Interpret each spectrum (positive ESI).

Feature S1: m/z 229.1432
- 55.018[3%]
- 67.055[6%] [C5H7+]
- 69.070[5%] [C5H9+]
- 79.054[3%]
- 81.070[26%] [C6H9+]
- 83.049[3%]
- 83.086[3%]
- 91.054[11%] [C7H7+]
- 93.070[5%] [C7H9+]
- 95.049[3%]
- 95.085[4%]
- 97.065[8%] [C6H9O+]
- 99.081[2%]
- 105.070[18%] [C8H9+]
- 107.086[7%] [C8H11+]
- 109.065[5%] [C7H9O+]
- 119.086[17%] [C9H11+]
- 121.101[13%] [C9H13+]
- 123.117[22%] [C9H15+]
- 124.120[3%]
- 129.070[3%]
- 131.086[3%]
- 133.101[6%] [C10H13+ loss of C2H8O4]
- 147.117[100%] [C11H15+ loss of CH6O4]
- 148.120[15%]
- 149.096[3%]
- 157.101[18%] [C12H13+ loss of H8O4]
- 158.105[3%]
- 165.127[44%] [C11H17O+ loss of CH2O2 + H2O]
- 166.131[7%]
- 175.112[25%] [C12H15O+ loss of 3 H2O]
- 176.115[3%]
- 183.139[2%]
- 193.123[10%] [C12H17O2+ loss of 2 H2O]
- 211.133[5%] [C12H19O3+ loss of H2O]
- 229.143[82%] [C12H21O4+ (precursor)]
Result: The ion is C12H21O4+. Elutes at 2.9 min.

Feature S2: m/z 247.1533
- 67.055[4%] [C5H7+]
- 69.070[4%] [C5H9+]
- 79.054[2%]
- 81.070[17%] [C6H9+]
- 83.086[2%]
- 86.096[4%]
- 91.054[9%] [C7H7+]
- 93.070[4%]
- 95.049[2%]
- 95.085[3%]
- 97.065[5%] [C6H9O+]
- 99.081[2%]
- 105.070[13%] [C8H9+]
- 107.085[6%] [C8H11+]
- 109.065[4%]
- 119.086[12%] [C9H11+]
- 121.101[9%] [C9H13+]
- 123.117[15%] [C9H15+]
- 129.070[2%]
- 131.086[3%]
- 133.101[5%] [C10H13+]
- 147.117[78%] [C11H15+]
- 148.120[11%]
- 149.096[2%]
- 157.101[15%] [C12H13+ loss of H10O5]
- 158.105[2%]
- 165.127[36%] [C11H17O+ loss of CH6O4]
- 166.131[6%]
- 175.112[21%] [C12H15O+ loss of H8O4]
- 176.115[3%]
- 183.138[2%]
- 193.122[15%] [C12H17O2+ loss of 3 H2O]
- 194.126[3%]
- 211.133[9%] [C12H19O3+ loss of 2 H2O]
- 229.143[100%] [C12H21O4+ loss of H2O]
- 230.147[16%]
Result: Likely formula C12H22O5 ([M+H]+, ion C12H23O5+). Elutes at 2.9 min.
Possible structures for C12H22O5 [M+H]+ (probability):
  3-hydroxydodecanedioic acid, O=C(O)CCCCCCCCC(O)CC(=O)O (30%)
  6-hydroxydodecanedioic acid, O=C(O)CCCCCC(O)CCCCC(=O)O (8%)
  5-hydroxydodecanedioic acid, O=C(O)CCCCCCC(O)CCCC(=O)O (5%)
  none of these (57%)

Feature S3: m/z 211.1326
- 55.018[7%] [C3H3O+]
- 55.055[8%] [C4H7+]
- 67.055[16%] [C5H7+]
- 69.070[11%] [C5H9+]
- 79.054[9%] [C6H7+]
- 81.070[51%] [C6H9+]
- 83.049[6%] [C5H7O+]
- 83.086[14%] [C6H11+]
- 85.065[4%]
- 91.054[23%] [C7H7+]
- 93.070[10%] [C7H9+]
- 95.049[5%] [C6H7O+]
- 95.085[9%] [C7H11+]
- 97.065[13%] [C6H9O+]
- 99.080[4%] [C6H11O+]
- 105.070[31%] [C8H9+]
- 107.085[12%] [C8H11+]
- 109.065[10%] [C7H9O+]
- 119.086[36%] [C9H11+ loss of C3H8O3]
- 120.089[4%]
- 121.101[22%] [C9H13+ loss of C3H6O3]
- 123.117[30%] [C9H15+ loss of C3H4O3]
- 126.091[13%]
- 129.070[8%] [C10H9+ loss of C2H10O3]
- 131.086[5%] [C10H11+ loss of C2H8O3]
- 133.101[11%] [C10H13+ loss of C2H6O3]
- 147.117[100%] [C11H15+ loss of CH2O2 + H2O]
- 148.120[15%]
- 149.096[5%] [C10H13O+ loss of C2H6O2]
- 157.101[27%] [C12H13+ loss of 3 H2O]
- 158.104[5%]
- 165.127[22%] [C11H17O+ loss of CH2O2]
- 175.112[25%] [C12H15O+ loss of 2 H2O]
- 176.115[4%]
- 193.122[4%] [C12H17O2+ loss of H2O]
- 194.117[5%]
Result: The ion is C12H19O3+. May be an in-source fragment. Elutes at 2.9 min.

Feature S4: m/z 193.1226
- 55.055[3%]
- 67.055[12%] [C5H7+]
- 69.070[8%] [C5H9+]
- 79.054[12%] [C6H7+]
- 81.070[18%] [C6H9+]
- 91.054[24%] [C7H7+]
- 93.070[16%] [C7H9+]
- 95.049[10%] [C6H7O+ loss of C6H10O]
- 95.085[7%] [C7H11+ loss of C5H6O2]
- 97.065[18%] [C6H9O+ loss of C6H8O]
- 105.070[21%] [C8H9+ loss of C4H8O2]
- 107.050[3%]
- 107.085[14%] [C8H11+ loss of C4H6O2]
- 109.065[18%] [C7H9O+ loss of C5H8O]
- 109.102[3%]
- 113.060[6%] [C6H9O2+ loss of C6H8]
- 119.086[27%] [C9H11+ loss of C3H6O2]
- 120.090[4%]
- 121.101[11%] [C9H13+ loss of C3H4O2]
- 123.080[6%] [C8H11O+ loss of C4H6O]
- 129.070[9%] [C10H9+ loss of C2H8O2]
- 131.086[10%] [C10H11+ loss of C2H6O2]
- 133.067[4%]
- 133.101[22%] [C10H13+ loss of C2H4O2]
- 135.044[6%] [C8H7O2+ loss of C4H10]
- 135.119[5%]
- 147.083[3%]
- 147.117[100%] [C11H15+ loss of CH2O2]
- 148.120[15%]
- 149.096[13%] [C10H13O+ loss of C2H4O]
- 157.101[41%] [C12H13+ loss of 2 H2O]
- 158.104[7%]
- 165.128[11%] [C11H17O+ loss of CO]
- 175.112[58%] [C12H15O+ loss of H2O]
- 176.115[9%]
- 193.123[54%] [C12H17O2+ (precursor)]
Result: The ion is C12H17O2+. May be an in-source fragment. Elutes at 2.9 min.

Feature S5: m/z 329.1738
- 81.070[10%] [C6H9+]
- 83.086[6%] [C6H11+]
- 86.096[8%]
- 93.070[10%] [C7H9+]
- 95.085[17%] [C7H11+]
- 105.070[8%] [C8H9+]
- 107.085[31%] [C8H11+]
- 109.101[14%] [C8H13+]
- 119.086[7%] [C9H11+]
- 121.101[18%] [C9H13+]
- 126.022[10%]
- 131.086[7%] [C10H11+]
- 133.101[7%] [C10H13+]
- 145.101[15%] [C11H13+]
- 147.117[13%] [C11H15+]
- 149.096[6%] [C10H13O+]
- 149.132[27%] [C11H17+]
- 157.101[6%] [C12H13+]
- 159.117[10%] [C12H15+]
- 163.112[6%] [C11H15O+]
- 173.132[5%] [C13H17+]
- 177.164[8%] [C13H21+]
- 183.117[6%] [C14H15+]
- 187.148[12%] [C14H19+]
- 205.159[24%] [C14H21O+]
- 208.064[7%]
- 209.132[7%] [C16H17+]
- 213.127[6%] [C15H17O+]
- 223.148[6%] [C17H19+]
- 265.158[7%] [C19H21O+ loss of CH2O2 + H2O]
- 267.174[9%] [C19H23O+ loss of CH2O3]
- 283.169[6%] [C19H23O2+ loss of CH2O2]
- 311.200[11%]
- 313.179[7%]
- 314.150[8%]
- 329.174[100%] [C20H25O4+ (precursor)]
Result: Precursor ion composition C20H25O4+; no structure assigned. Elutes at 2.9 min.

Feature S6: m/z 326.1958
- 70.065[62%] [C4H8N+]
- 72.081[34%] [C4H10N+]
- 76.040[31%] [C2H6NO2+]
- 81.070[39%] [C6H9+]
- 86.096[73%] [C5H12N+]
- 93.070[33%] [C7H9+]
- 95.085[50%] [C7H11+]
- 97.066[24%] [C6H9O+]
- 99.080[22%] [C6H11O+]
- 105.070[23%] [C8H9+]
- 107.086[59%] [C8H11+]
- 109.101[31%] [C8H13+]
- 119.086[33%] [C9H11+]
- 120.081[26%] [C8H10N+]
- 121.103[25%]
- 124.076[21%] [C7H10NO+]
- 125.096[55%] [C8H13O+]
- 131.086[26%] [C10H11+]
- 133.101[30%] [C10H13+]
- 135.081[45%] [C9H11O+]
- 145.103[22%]
- 147.117[42%] [C11H15+]
- 159.119[23%]
- 173.132[29%] [C13H17+]
- 177.093[20%]
- 187.148[39%] [C14H19+]
- 191.143[53%] [C13H19O+]
- 197.133[19%] [C15H17+]
- 203.143[28%] [C14H19O+]
- 205.159[24%] [C14H21O+]
- 215.143[54%] [C15H19O+]
- 233.153[100%] [C15H21O2+ loss of C2H7NO3]
- 262.180[44%] [C16H24NO2+ loss of CH2O2 + H2O]
- 280.195[22%]
- 291.196[27%]
- 308.185[67%] [C17H26NO4+ loss of H2O]
Result: The ion is C17H28NO5+. Elutes at 3.0 min.

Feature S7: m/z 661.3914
- 70.065[51%] [C4H8N+]
- 71.069[3%]
- 72.081[26%] [C4H10N+]
- 86.096[27%] [C5H12N+]
- 118.086[2%]
- 120.081[52%] [C8H10N+]
- 121.084[4%]
- 157.097[15%] [C7H13N2O2+]
- 169.134[2%]
- 185.092[16%] [C8H13N2O3+]
- 187.108[12%] [C8H15N2O3+]
- 215.139[100%] [C10H19N2O3+]
- 216.142[12%]
- 233.165[41%] [C14H21N2O+]
- 234.168[6%]
- 261.159[31%] [C15H21N2O2+]
- 262.163[5%]
- 302.170[27%] [C13H24N3O5+]
- 303.173[5%]
- 348.191[2%]
- 360.228[5%] [C20H30N3O3+]
- 429.250[2%]
- 447.261[7%] [C23H35N4O5+]
Result: Likely formula C33H52N6O8 ([M+H]+, ion C33H53N6O8+). Likely class: Polypeptides. Elutes at 3.0 min.
Possible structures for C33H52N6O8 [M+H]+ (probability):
  CC(C)CC(NC(=O)C(N)Cc1ccccc1)C(=O)NC(C(=O)NC(CO)C(=O)N1CCCC1C(=O)NC(C(=O)O)C(C)C)C(C)C (in silico) (14%)
  none of these (86%)

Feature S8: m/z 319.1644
- 106.065[2%]
- 124.076[5%] [C7H10NO+]
- 132.081[2%]
- 134.060[2%]
- 135.068[2%]
- 136.076[2%]
- 148.076[93%] [C9H10NO+]
- 149.079[11%]
- 166.086[100%] [C9H12NO2+]
- 167.090[11%]
- 176.071[4%] [C10H10NO2+]
- 194.081[54%] [C10H12NO3+]
- 195.085[7%]
- 231.149[4%] [C14H19N2O+ loss of C3H4O3]
- 259.143[4%]
- 273.159[25%] [C16H21N2O2+ loss of CH2O2]
- 274.162[5%]
- 291.169[4%]
- 301.154[13%] [C17H21N2O3+ loss of H2O]
- 302.157[3%]
- 319.165[3%] [C17H23N2O4+ (precursor)]
Result: The ion is C17H23N2O4+. Elutes at 3.0 min.

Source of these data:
Organism or sample type: Mus musculus
Mass spectrometer: Q-Exactive
Preparation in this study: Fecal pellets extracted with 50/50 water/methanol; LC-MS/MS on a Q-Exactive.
Run details: extract: 50/50 water/methanol; material: feces; setting: On counter; cage: 3; genotype: LDLR knockout; dose: 8 weeks; latitude and longitude as deposited: 32.84 N, 117.26 W; medium: high-fat diet; treatment: room air control; time: collection 4
Project: Mouse Fecal Metabolites
